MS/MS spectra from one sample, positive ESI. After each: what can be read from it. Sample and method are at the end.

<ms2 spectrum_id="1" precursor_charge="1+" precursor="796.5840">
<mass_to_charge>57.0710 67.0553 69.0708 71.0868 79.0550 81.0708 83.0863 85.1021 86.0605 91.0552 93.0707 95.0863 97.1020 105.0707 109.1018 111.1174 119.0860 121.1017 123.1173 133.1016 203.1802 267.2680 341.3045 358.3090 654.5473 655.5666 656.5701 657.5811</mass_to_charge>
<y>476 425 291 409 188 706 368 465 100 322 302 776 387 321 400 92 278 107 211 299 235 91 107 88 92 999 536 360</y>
<ann>"C4H9+" "C5H7+" "C5H9+" "C5H11+" "C6H7+" "C6H9+" "C6H11+" "C6H13+" "C4H8NO+" "C7H7+" "C7H9+" "C7H11+" "C7H13+" "C8H9+" "C8H13+" "C8H15+" "C9H11+" "C9H13+" "C9H15+" "C10H13+" "C15H23+" "C18H35O+" "C21H41O3+" "" "" "C43H75O4+" "" "C43H77O4+"</ann>
</ms2>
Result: Fragments are those of a phosphatidylethanolamine. Mass fits PE 40:4, C45H82NO8P, as [M+H]+. Sum composition; the individual chains are not resolved. Retention time: 12.4 min.

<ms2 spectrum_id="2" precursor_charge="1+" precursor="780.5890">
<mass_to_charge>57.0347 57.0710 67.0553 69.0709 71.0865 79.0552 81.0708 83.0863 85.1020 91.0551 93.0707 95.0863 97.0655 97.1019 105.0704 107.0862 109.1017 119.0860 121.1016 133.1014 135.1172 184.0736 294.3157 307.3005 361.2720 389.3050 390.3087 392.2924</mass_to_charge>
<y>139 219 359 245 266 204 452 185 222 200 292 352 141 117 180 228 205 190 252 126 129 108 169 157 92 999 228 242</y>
<ann>"C3H5O+" "C4H9+" "C5H7+" "C5H9+" "C5H11+" "C6H7+" "C6H9+" "C6H11+" "C6H13+" "C7H7+" "C7H9+" "C7H11+" "C6H9O+" "C7H13+" "C8H9+" "C8H11+" "C8H13+" "C9H11+" "C9H13+" "C10H13+" "C10H15+" "C5H15NO4P+" "C20H40N+" "C21H39O+" "" "C25H41O3+" "" "C20H43NO4P+"</ann>
</ms2>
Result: Composition C45H83NO7P+; not identified further. Likely class: Glycerophospholipids. Retention time: 12.4 min.

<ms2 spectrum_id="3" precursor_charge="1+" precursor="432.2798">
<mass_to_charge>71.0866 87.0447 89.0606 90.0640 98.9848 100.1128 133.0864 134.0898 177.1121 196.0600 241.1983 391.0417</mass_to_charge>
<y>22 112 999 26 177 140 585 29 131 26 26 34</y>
<ann>"" "C4H7O2+" "C4H9O2+" "" "" "" "C6H13O3+" "" "C8H17O4+" "" "" ""</ann>
</ms2>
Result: [M+NH4]+ of C18H38O10: Nonaethylene glycol, OCCOCCOCCOCCOCCOCCOCCOCCOCCO, or an isomer much like it. Likely class: Organooxygen compounds. Retention time: 12.4 min.
Chance of each structure for C18H38O10 [M+NH4]+: Nonaethylene glycol, OCCOCCOCCOCCOCCOCCOCCOCCOCCO, p=0.44; not listed, p=0.56

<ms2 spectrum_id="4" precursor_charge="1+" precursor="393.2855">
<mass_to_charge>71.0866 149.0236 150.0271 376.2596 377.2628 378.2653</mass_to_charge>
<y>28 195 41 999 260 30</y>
<ann>"" "C8H5O3+" "" "C21H34N3O3+ loss of NH3" "" ""</ann>
</ms2>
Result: Tentative composition C21H37N4O3+. Retention time: 12.5 min.
Chance of each structure for C21H33N3O3 [M+NH4]+: CC(C)(C)C(=O)Nc1cc(NC(=O)C(C)(C)C)cc(NC(=O)C(C)(C)C)c1, p=0.25; not listed, p=0.75

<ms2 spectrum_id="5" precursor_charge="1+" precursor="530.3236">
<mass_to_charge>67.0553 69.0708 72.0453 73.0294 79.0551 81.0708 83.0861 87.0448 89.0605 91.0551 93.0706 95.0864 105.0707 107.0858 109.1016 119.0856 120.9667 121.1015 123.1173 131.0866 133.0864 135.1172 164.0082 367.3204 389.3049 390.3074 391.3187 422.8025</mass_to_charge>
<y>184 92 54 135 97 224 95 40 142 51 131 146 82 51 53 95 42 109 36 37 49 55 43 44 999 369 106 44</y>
<ann>"C5H7+" "C5H9+" "C3H6NO+" "C3H5O2+" "C6H7+" "C6H9+" "C6H11+" "" "" "C7H7+" "C7H9+" "C7H11+" "C8H9+" "C8H11+" "C8H13+" "C9H11+" "" "C9H13+" "" "" "" "C10H15+" "" "C23H43O3+" "C25H41O3+" "" "" ""</ann>
</ms2>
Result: Fragments are those of a lysophosphatidylethanolamine. Mass fits LPE 22:4, C27H48NO7P, as [M+H]+. The chain is known only by its carbons and double bonds. Retention time: 12.5 min.

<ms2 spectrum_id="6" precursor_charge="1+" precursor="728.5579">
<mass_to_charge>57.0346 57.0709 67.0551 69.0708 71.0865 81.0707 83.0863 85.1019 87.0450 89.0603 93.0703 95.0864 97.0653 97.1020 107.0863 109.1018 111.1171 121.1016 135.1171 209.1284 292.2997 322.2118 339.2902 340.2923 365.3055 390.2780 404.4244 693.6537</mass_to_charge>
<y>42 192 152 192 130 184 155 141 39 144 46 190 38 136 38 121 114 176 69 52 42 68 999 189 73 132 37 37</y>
<ann>"C3H5O+" "C4H9+" "C5H7+" "C5H9+" "C5H11+" "C6H9+" "C6H11+" "C6H13+" "" "" "C7H9+" "C7H11+" "" "C7H13+" "" "C8H13+" "C8H15+" "C9H13+" "C10H15+" "" "C20H38N+" "" "C21H39O3+" "" "C23H41O3+" "C20H41NO4P+" "" ""</ann>
</ms2>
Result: Composition C41H79NO7P+; not identified further. Likely class: Glycerophospholipids. Retention time: 12.5 min.

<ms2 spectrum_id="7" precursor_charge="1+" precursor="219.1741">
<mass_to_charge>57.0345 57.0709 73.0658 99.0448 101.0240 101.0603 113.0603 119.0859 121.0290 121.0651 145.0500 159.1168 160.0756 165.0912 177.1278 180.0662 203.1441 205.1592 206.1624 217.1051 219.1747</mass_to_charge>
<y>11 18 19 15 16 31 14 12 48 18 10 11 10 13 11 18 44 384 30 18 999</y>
<ann>"" "C4H9+" "C4H9O+" "" "" "" "" "" "" "C8H9O+ loss of C7H14" "" "" "" "" "" "" "C14H19O+ loss of CH4" "C14H21O+ loss of CH2" "" "" "C15H23O+ precursor"</ann>
</ms2>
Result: Composition C15H23O+; not identified further. Retention time: 12.6 min.
Chance of each structure: 2,6-di-tert-butyl-4-methoxyphenol, COc1cc(C(C)(C)C)c(O)c(C(C)(C)C)c1 as [M+H-H2O]+, p=0.18; 3,5-Di-tert-butyl-4-hydroxybenzyl alcohol, CC(C)(C)c1cc(CO)cc(C(C)(C)C)c1O as [M+H-H2O]+, p=0.09; 3,5-Di-tert-butylbenzaldehyde, CC(C)(C)c1cc(C=O)cc(C(C)(C)C)c1 as [M+H]+, p=0.04; not listed, p=0.69

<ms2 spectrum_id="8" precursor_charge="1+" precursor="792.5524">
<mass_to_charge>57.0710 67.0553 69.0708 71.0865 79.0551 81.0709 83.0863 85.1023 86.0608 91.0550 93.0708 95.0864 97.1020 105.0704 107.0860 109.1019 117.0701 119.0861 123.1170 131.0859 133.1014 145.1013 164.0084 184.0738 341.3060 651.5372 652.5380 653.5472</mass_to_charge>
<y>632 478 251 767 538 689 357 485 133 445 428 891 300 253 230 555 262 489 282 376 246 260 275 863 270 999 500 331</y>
<ann>"C4H9+" "C5H7+" "C5H9+" "C5H11+" "C6H7+" "C6H9+" "C6H11+" "C6H13+" "C4H8NO+" "C7H7+" "C7H9+" "C7H11+" "C7H13+" "C8H9+" "C8H11+" "C8H13+" "C9H9+" "C9H11+" "C9H15+" "C10H11+" "C10H13+" "C11H13+" "" "C5H15NO4P+" "C21H41O3+" "C43H71O4+" "" ""</ann>
</ms2>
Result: Composition C45H79NO8P+; not identified further. Likely class: Glycerophospholipids. Retention time: 12.6 min.

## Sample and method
MS platform: Q Exactive
Sample metadata: run type: blank
Data set: Fusarium
Keywords: Co-Culture 10% ICI 100% ICI
Repository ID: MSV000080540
